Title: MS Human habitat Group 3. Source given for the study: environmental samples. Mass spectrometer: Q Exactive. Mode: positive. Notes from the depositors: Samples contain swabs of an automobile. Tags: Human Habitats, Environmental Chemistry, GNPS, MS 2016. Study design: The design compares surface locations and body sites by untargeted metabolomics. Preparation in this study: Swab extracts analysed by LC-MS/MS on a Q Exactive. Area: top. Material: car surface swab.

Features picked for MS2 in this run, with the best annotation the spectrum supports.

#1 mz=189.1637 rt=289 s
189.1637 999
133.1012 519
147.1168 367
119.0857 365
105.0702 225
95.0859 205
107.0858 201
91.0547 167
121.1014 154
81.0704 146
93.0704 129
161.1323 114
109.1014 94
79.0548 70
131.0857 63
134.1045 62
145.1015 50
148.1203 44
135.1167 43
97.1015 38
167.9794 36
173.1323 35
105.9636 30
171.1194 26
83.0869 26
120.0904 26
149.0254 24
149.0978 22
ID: Ion formula C14H21+; adduct and structure open. Possibly formed in the source. Estimated probability 1.00.
Peak formulas, by exact mass: 189.1637 precursor; 173.1323 C13H17+; 161.1323 C12H17+; 147.1168 C11H15+; 145.1015 C11H13+; 135.1167 C10H15+; 131.0857 C10H11+; 121.1014 C9H13+; 119.0857 C9H11+; 109.1014 C8H13+; 107.0858 C8H11+; 105.0702 C8H9+; 97.1015 C7H13+; 95.0859 C7H11+; 93.0704 C7H9+; 91.0547 C7H7+; 81.0704 C6H9+; 79.0548 C6H7+

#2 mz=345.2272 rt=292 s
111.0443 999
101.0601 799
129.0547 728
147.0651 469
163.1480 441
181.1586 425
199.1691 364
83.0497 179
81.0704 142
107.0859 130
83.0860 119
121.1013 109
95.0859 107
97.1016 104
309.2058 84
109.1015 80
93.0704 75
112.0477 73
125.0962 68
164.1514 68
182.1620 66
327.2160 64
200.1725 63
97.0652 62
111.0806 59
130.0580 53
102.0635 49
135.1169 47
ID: Likely formula C18H32O6 ([M+H]+, ion C18H33O6+). Estimated probability 0.99.
Ranked candidates for C18H32O6 [M+H]+: O=C(O)CCCCCCCCCCCOC(=O)CCCCC(=O)O (in silico) 12%; not listed 88%
Peak formulas, by exact mass: 327.2160 C18H31O5+; 309.2058 C18H29O4+; 199.1691 C12H23O2+; 181.1586 C12H21O+; 163.1480 C12H19+; 147.0651 C6H11O4+; 135.1169 C10H15+; 129.0547 C6H9O3+; 125.0962 C8H13O+; 121.1013 C9H13+; 111.0806 C7H11O+; 111.0443 C6H7O2+; 109.1015 C8H13+; 107.0859 C8H11+; 101.0601 C5H9O2+; 97.1016 C7H13+; 97.0652 C6H9O+; 95.0859 C7H11+; 93.0704 C7H9+; 83.0860 C6H11+; 83.0497 C5H7O+; 81.0704 C6H9+

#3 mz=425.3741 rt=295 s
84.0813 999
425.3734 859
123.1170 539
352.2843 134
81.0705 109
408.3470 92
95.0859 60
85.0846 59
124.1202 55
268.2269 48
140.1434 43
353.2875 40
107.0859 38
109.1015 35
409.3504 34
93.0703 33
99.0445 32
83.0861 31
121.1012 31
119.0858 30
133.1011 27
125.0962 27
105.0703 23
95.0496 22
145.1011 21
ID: Likely formula C25H48N2O3 ([M+H]+, ion C25H49N2O3+). Class: Fatty Acyls. Estimated probability 0.96.
Ranked candidates for C25H48N2O3 [M+H]+: CC1(C)CC(NC(=O)CCCCCCCCCCCCCCC(=O)O)CC(C)(C)N1 (in silico) 7%; CCCCCCCCCCCCC(CC(=O)O)C(=O)NC1CC(C)(C)NC(C)(C)C1 4%; not listed 89%
Peak formulas, by exact mass: 425.3734 precursor; 408.3470 C25H46NO3+; 352.2843 C21H38NO3+; 268.2269 C16H30NO2+; 140.1434 C9H18N+; 123.1170 C9H15+; 95.0859 C7H11+; 84.0813 C5H10N+; 81.0705 C6H9+

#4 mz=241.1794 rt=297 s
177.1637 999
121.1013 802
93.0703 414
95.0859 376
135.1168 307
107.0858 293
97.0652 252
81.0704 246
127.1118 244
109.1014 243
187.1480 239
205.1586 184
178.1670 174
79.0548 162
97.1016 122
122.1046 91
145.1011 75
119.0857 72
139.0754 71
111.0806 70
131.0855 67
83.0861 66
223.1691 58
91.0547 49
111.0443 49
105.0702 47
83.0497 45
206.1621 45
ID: Ion formula C14H25O3+; adduct and structure open. Estimated probability 0.99.
Peak formulas, by exact mass: 223.1691 C14H23O2+; 205.1586 C14H21O+; 187.1480 C14H19+; 177.1637 C13H21+; 145.1011 C11H13+; 139.0754 C8H11O2+; 135.1168 C10H15+; 131.0855 C10H11+; 127.1118 C8H15O+; 121.1013 C9H13+; 119.0857 C9H11+; 111.0806 C7H11O+; 111.0443 C6H7O2+; 109.1014 C8H13+; 107.0858 C8H11+; 105.0702 C8H9+; 97.1016 C7H13+; 97.0652 C6H9O+; 95.0859 C7H11+; 93.0703 C7H9+; 91.0547 C7H7+; 83.0861 C6H11+; 83.0497 C5H7O+; 81.0704 C6H9+; 79.0548 C6H7+

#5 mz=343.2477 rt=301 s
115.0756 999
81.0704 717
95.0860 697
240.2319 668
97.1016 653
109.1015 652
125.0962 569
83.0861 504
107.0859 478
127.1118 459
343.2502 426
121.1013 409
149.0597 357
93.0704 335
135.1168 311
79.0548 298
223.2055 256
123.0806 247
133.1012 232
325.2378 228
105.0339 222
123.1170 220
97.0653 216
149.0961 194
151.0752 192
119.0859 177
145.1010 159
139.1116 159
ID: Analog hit: FA 18:1;O2 | [M+H-H2O]+ | delta +46.0055 | +CH2O2. That gives C19H35O5+. The link is tentative.
Peak formulas, by exact mass: 343.2502 precursor; 325.2378 C19H33O4+; 151.0752 C9H11O2+; 145.1010 C11H13+; 139.1116 C9H15O+; 135.1168 C10H15+; 125.0962 C8H13O+; 123.1170 C9H15+; 121.1013 C9H13+; 119.0859 C9H11+; 115.0756 C6H11O2+; 109.1015 C8H13+; 107.0859 C8H11+; 97.1016 C7H13+; 97.0653 C6H9O+; 95.0860 C7H11+; 93.0704 C7H9+; 83.0861 C6H11+; 81.0704 C6H9+; 79.0548 C6H7+
